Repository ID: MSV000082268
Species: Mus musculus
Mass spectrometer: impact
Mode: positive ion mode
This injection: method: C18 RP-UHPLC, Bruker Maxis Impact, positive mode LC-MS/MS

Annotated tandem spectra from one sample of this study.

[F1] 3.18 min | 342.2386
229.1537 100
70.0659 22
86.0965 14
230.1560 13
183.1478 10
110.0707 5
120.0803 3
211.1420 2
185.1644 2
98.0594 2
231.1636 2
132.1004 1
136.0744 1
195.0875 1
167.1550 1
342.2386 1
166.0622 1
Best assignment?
[M+H]+ of diprotin A (C17H31N3O4); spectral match. CCC(C)C(N)C(=O)N1CCCC1C(=O)NC(C(=O)O)C(C)CC No standard was run, so an isomer is possible.
Annotated peaks: 342.2386 C17H32N3O4+ (precursor); 229.1537 C11H21N2O3+; 211.1420 C11H19N2O2+; 183.1478 C10H19N2O+; 132.1004 C6H14NO2+; 98.0594 C5H8NO+; 86.0965 C5H12N+

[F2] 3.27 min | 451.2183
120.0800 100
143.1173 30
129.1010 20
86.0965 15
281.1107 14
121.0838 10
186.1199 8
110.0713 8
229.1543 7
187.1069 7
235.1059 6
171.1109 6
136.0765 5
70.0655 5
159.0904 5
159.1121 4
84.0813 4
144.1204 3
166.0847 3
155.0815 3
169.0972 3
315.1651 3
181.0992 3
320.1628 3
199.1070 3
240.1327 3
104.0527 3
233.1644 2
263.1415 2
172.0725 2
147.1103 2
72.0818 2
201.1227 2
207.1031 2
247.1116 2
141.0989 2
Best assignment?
C21H31N4O7+; most likely C21H30N4O7 as [M+H]+. No structure assigned. Class: Polypeptides.
Annotated peaks: 281.1107 C13H17N2O5+; 235.1059 C12H15N2O3+; 229.1543 C11H21N2O3+; 187.1069 C8H15N2O3+; 159.1121 C7H15N2O2+; 159.0904 C10H11N2+; 143.1173 C7H15N2O+; 129.1010 C6H13N2O+; 110.0713 C5H8N3+; 86.0965 C5H12N+; 70.0655 C4H8N+

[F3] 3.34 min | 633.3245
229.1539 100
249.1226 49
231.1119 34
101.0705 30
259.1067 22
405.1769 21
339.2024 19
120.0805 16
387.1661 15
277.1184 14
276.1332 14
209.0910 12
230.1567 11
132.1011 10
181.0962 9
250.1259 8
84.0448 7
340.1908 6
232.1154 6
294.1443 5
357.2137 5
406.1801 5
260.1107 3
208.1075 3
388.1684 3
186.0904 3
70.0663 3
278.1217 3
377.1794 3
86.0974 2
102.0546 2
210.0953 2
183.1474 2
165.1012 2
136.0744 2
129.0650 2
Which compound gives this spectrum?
C30H45N6O9+; most likely C30H44N6O9 as [M+H]+. No structure assigned.
Annotated peaks: 340.1908 C21H26NO3+; 294.1443 C14H20N3O4+; 276.1332 C14H18N3O3+; 259.1067 C14H15N2O3+; 249.1226 C13H17N2O3+; 231.1119 C13H15N2O2+; 229.1539 C11H21N2O3+; 209.0910 C10H13N2O3+; 181.0962 C9H13N2O2+; 132.1011 C6H14NO2+; 101.0705 C4H9N2O+; 84.0448 C4H6NO+

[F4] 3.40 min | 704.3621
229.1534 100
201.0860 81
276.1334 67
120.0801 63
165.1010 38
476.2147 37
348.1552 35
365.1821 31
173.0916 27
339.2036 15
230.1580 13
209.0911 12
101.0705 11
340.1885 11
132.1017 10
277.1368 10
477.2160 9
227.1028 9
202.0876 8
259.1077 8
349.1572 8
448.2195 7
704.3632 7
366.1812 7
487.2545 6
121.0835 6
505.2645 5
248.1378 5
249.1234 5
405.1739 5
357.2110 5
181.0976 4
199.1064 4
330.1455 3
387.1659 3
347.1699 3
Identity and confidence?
C33H50N7O10+; most likely C33H49N7O10 as [M+H]+. No structure assigned. Class: Polypeptides.
Annotated peaks: 704.3632 C33H50N7O10+ (precursor); 340.1885 C21H26NO3+; 276.1334 C14H18N3O3+; 259.1077 C14H15N2O3+; 249.1234 C13H17N2O3+; 248.1378 C13H18N3O2+; 229.1534 C11H21N2O3+; 209.0911 C10H13N2O3+; 201.0860 C8H13N2O4+; 173.0916 C7H13N2O3+; 165.1010 C9H13N2O+; 132.1017 C6H14NO2+; 101.0705 C4H9N2O+

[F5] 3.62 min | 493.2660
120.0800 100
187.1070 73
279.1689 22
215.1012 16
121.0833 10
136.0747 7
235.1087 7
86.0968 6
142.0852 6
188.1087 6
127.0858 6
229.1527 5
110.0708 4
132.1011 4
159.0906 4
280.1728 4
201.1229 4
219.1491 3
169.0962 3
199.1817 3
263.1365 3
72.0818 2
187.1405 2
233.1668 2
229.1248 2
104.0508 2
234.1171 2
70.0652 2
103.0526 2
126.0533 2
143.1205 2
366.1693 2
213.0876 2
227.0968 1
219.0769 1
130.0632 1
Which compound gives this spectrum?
C24H37N4O7+; most likely C24H36N4O7 as [M+H]+. No structure assigned.
Annotated peaks: 279.1689 C15H23N2O3+; 229.1527 C11H21N2O3+; 215.1012 C9H15N2O4+; 187.1070 C8H15N2O3+; 142.0852 C7H12NO2+; 136.0747 C8H10NO+; 132.1011 C6H14NO2+; 127.0858 C6H11N2O+; 110.0708 C5H8N3+; 86.0968 C5H12N+
Chance of each structure for C24H36N4O7 [M+H]+: CC(C)CC(NC(=O)C(Cc1ccccc1)NC(=O)C(NC(=O)C(N)CC(=O)O)C(C)C)C(=O)O (in silico): 7%; CCC(C)C(NC(=O)C(Cc1ccccc1)NC(=O)C(NC(=O)C(N)CC(=O)O)C(C)C)C(=O)O (in silico): 3%; none of these: 90%

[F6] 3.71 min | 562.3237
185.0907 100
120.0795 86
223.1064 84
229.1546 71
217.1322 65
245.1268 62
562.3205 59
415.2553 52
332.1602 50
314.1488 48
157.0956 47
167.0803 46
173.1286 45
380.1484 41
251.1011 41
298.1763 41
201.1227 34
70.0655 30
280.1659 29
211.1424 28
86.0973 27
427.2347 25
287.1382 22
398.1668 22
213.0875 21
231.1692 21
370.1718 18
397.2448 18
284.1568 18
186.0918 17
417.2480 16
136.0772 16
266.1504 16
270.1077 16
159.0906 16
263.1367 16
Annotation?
C28H44N5O7+; most likely C28H43N5O7 as [M+H]+. No structure assigned. Class: Polypeptides.
Annotated peaks: 562.3205 C28H44N5O7+ (precursor); 417.2480 C22H33N4O4+; 398.1668 C16H24N5O7+; 314.1488 C17H20N3O3+; 287.1382 C16H19N2O3+; 270.1077 C11H16N3O5+; 251.1011 C12H15N2O4+; 245.1268 C14H17N2O2+; 231.1692 C11H23N2O3+; 229.1546 C11H21N2O3+; 223.1064 C11H15N2O3+; 217.1322 C13H17N2O+; 213.0875 C12H11N3O+•; 211.1424 C11H19N2O2+; 201.1227 C9H17N2O3+; 185.0907 C8H13N2O3+; 173.1286 C8H17N2O2+; 167.0803 C8H11N2O2+; 159.0906 C10H11N2+; 157.0956 C7H13N2O2+; 70.0655 C4H8N+
Chance of each structure for C28H43N5O7 [M+H]+: CC(C)CC(NC(=O)C(CO)NC(=O)C1CCCN1C(=O)C(N)Cc1ccccc1)C(=O)NC(C(=O)O)C(C)C (in silico): 7%; CCC(C)C(NC(=O)C(CO)NC(=O)C1CCCN1C(=O)C(N)Cc1ccccc1)C(=O)NC(C(=O)O)C(C)C (in silico): 3%; none of these: 90%

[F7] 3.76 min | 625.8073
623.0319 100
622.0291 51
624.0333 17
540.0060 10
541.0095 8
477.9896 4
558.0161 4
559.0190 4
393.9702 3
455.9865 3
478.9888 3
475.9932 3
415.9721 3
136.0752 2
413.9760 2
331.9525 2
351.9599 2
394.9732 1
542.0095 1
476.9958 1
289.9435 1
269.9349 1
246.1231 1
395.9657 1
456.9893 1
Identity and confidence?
Not annotated.

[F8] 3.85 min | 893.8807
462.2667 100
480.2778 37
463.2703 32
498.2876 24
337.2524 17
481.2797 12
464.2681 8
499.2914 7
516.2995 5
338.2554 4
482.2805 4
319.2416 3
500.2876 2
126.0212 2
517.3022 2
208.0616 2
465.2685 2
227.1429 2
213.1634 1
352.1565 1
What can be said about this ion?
Not annotated.

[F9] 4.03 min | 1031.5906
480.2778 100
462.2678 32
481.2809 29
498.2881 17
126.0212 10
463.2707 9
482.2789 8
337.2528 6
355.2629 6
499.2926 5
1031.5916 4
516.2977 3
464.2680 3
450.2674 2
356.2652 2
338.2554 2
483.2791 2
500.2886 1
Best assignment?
Composition C52H91N2O14S2+; not identified further. Class: Steroids and steroid derivatives.
Annotated peaks: 1031.5916 C52H91N2O14S2+ (precursor); 126.0212 C2H8NO3S+
Chance of each structure for C26H45NO7S [2M+H]+: taurohyocholic acid, CC(CCC(=O)NCCS(=O)(=O)O)C1CCC2C3C(O)C(O)C4CC(O)CCC4(C)C3CCC12C: 30%; none of these: 70%

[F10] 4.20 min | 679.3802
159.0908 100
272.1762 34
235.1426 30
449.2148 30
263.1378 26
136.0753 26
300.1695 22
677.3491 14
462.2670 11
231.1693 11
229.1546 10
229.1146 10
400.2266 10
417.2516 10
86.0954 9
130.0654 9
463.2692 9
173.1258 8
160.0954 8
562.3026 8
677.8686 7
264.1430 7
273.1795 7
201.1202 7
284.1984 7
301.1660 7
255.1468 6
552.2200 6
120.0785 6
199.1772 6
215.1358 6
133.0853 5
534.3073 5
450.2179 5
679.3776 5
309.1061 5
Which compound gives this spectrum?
C36H51N6O7+; most likely C36H50N6O7 as [M+H]+. No structure assigned.
Annotated peaks: 679.3776 C36H51N6O7+ (precursor); 462.2670 C23H36N5O5+; 449.2148 C25H29N4O4+; 417.2516 C27H33N2O2+; 400.2266 C27H30NO2+; 309.1061 C14H17N2O6+; 300.1695 C17H22N3O2+; 272.1762 C18H24O2+•; 263.1378 C14H19N2O3+; 235.1426 C13H19N2O2+; 231.1693 C11H23N2O3+; 229.1546 C11H21N2O3+; 159.0908 C10H11N2+; 136.0753 C8H10NO+; 130.0654 C9H8N+; 86.0954 C5H12N+
Chance of each structure for C36H50N6O7 [M+H]+: CC(C)CC(NC(=O)C(Cc1c[nH]c2ccccc12)NC(=O)C(NC(=O)C(N)Cc1ccc(O)cc1)C(C)C)C(=O)NC(C(=O)O)C(C)C (in silico): 6%; CCC(C)C(NC(=O)C(Cc1c[nH]c2ccccc12)NC(=O)C(NC(=O)C(N)Cc1ccc(O)cc1)C(C)C)C(=O)NC(C(=O)O)C(C)C (in silico): 4%; none of these: 90%

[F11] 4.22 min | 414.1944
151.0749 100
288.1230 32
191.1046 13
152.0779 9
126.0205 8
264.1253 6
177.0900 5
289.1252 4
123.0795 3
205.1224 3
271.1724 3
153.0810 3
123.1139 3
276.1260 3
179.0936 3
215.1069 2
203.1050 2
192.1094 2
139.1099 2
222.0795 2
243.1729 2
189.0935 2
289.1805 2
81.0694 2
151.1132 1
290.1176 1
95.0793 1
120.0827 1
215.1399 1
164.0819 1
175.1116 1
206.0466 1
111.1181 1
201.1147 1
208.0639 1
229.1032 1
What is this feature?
Composition C20H32NO6S+; not identified further. Class: Benzopyrans.
Annotated peaks: 264.1253 C11H22NO4S+; 177.0900 C11H13O2+; 151.0749 C9H11O2+; 126.0205 C2H8NO3S+

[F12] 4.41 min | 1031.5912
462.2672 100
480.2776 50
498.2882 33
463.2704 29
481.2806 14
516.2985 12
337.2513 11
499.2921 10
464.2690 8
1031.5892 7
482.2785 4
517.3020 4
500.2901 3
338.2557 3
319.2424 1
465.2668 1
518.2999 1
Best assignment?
Composition C52H91N2O14S2+; not identified further.

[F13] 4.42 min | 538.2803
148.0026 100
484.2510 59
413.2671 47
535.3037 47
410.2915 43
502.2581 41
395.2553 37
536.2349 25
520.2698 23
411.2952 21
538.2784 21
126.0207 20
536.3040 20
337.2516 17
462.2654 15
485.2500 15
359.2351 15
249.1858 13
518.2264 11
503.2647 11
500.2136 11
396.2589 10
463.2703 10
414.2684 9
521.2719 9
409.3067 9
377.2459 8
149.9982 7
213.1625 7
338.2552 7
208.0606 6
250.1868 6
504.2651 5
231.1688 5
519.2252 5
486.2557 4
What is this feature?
[M+Na]+ of C26H45NO7S: Taurocholic acid, CC(CCC(=O)NCCS(=O)(=O)O)C1CCC2C3C(O)CC4CC(O)CCC4(C)C3CC(O)C12C, or an isomer much like it.
Annotated peaks: 538.2784 C26H45NNaO7S+ (precursor); 520.2698 C26H43NNaO6S+; 485.2500 C23H42NaO7S+; 413.2671 C21H42NaO4S+; 377.2459 C21H38NaO2S+; 359.2351 C21H36NaOS+; 249.1858 C13H29O2S+; 213.1625 C16H21+; 208.0606 C10H10NO4+; 149.9982 C5H5NNaOS+; 126.0207 C2H8NO3S+
Chance of each structure for C26H45NO7S [M+Na]+: Taurocholic acid, CC(CCC(=O)NCCS(=O)(=O)O)C1CCC2C3C(O)CC4CC(O)CCC4(C)C3CC(O)C12C: 20%; CC(CCC(=O)NCCS(=O)(=O)O)C1CCC2C3(O)CCC4CC(O)CCC4(C)C3CC(O)C12C: 11%; CC(CCC(=O)NCCS(=O)(=O)O)C1CCC2C3CC(O)C4CC(O)CCC4(C)C3CC(O)C12C: 10%; CC(CCC(=O)NCCS(=O)(=O)O)C1CCC2C3C(O)CC4CC(O)CCC4(C)C3C(O)CC12C: 7%; none of these: 52%

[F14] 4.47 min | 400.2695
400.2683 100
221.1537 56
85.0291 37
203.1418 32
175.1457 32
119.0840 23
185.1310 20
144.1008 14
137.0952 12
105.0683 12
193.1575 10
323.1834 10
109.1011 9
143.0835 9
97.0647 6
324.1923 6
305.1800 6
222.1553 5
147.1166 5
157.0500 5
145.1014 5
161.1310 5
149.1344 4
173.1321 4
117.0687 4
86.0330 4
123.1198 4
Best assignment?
acylcarnitine; CAR 14:2;O2; C21H37NO6; [M+H]+.
Annotated peaks: 400.2683 C21H38NO6+ (precursor); 324.1923 C18H28O5+•; 323.1834 C18H27O5+; 221.1537 C14H21O2+; 203.1418 C14H19O+; 193.1575 C13H21O+; 185.1310 C14H17+; 173.1321 C13H17+; 161.1310 C12H17+; 147.1166 C11H15+; 144.1008 C7H14NO2+; 137.0952 C9H13O+; 117.0687 C9H9+; 109.1011 C8H13+; 97.0647 C6H9O+

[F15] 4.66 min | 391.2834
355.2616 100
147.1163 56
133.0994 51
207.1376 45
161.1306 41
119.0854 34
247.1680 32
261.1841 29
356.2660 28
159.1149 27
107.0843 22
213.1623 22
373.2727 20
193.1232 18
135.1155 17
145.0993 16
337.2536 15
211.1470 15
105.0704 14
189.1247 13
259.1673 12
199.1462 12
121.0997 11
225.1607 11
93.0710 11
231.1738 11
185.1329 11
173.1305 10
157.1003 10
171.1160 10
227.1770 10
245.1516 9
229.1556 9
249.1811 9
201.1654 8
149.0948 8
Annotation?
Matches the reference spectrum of cholic acid. Formula C24H40O5, ion [M+H-H2O]+, structure CC(CCC(=O)O)C1CCC2C3C(O)CC4CC(O)CCC4(C)C3CC(O)C12C.
Annotated peaks: 373.2727 C24H37O3+; 355.2616 C24H35O2+; 261.1841 C17H25O2+; 259.1673 C17H23O2+; 247.1680 C16H23O2+; 245.1516 C16H21O2+; 231.1738 C16H23O+; 213.1623 C16H21+; 211.1470 C16H19+; 207.1376 C13H19O2+; 199.1462 C15H19+; 171.1160 C13H15+; 157.1003 C12H13+; 147.1163 C11H15+; 135.1155 C10H15+; 121.0997 C9H13+; 119.0854 C9H11+; 107.0843 C8H11+

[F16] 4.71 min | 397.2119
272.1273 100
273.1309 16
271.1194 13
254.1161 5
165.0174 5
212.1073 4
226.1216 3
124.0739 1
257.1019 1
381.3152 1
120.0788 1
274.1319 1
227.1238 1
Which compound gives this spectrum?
Composition C23H29N2O4+; not identified further.
Annotated peaks: 272.1273 C16H18NO3+; 271.1194 C16H17NO3+•; 254.1161 C16H16NO2+; 165.0174 C8H5O4+

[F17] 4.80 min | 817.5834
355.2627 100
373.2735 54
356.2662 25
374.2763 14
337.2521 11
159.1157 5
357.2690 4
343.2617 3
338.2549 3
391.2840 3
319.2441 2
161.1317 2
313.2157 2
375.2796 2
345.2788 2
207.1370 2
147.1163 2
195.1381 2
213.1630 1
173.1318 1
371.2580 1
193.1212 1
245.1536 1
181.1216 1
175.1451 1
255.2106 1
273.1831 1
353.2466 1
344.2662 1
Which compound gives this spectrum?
Composition C48H81O10+; not identified further. Class: Steroids and steroid derivatives.
Annotated peaks: 373.2735 C24H37O3+; 355.2627 C24H35O2+; 337.2521 C24H33O+; 159.1157 C12H15+
Chance of each structure for C24H40O5 [2M+H]+: cholic acid, CC(CCC(=O)O)C1CCC2C3C(O)CC4CC(O)CCC4(C)C3CC(O)C12C: 30%; none of these: 70%

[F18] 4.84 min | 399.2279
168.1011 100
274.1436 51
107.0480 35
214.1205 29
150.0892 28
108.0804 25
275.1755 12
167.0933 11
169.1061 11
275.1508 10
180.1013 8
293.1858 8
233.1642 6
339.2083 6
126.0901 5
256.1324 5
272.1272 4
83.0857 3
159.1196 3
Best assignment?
C23H31N2O4+; most likely C23H30N2O4 as [M+H]+. No structure assigned.
Annotated peaks: 293.1858 C16H25N2O3+; 275.1755 C16H23N2O2+; 274.1436 C16H20NO3+; 256.1324 C16H18NO2+; 233.1642 C14H21N2O+; 214.1205 C14H16NO+; 180.1013 C10H14NO2+; 168.1011 C9H14NO2+; 167.0933 C9H13NO2+•; 126.0901 C7H12NO+; 108.0804 C7H10N+; 107.0480 C7H7O+
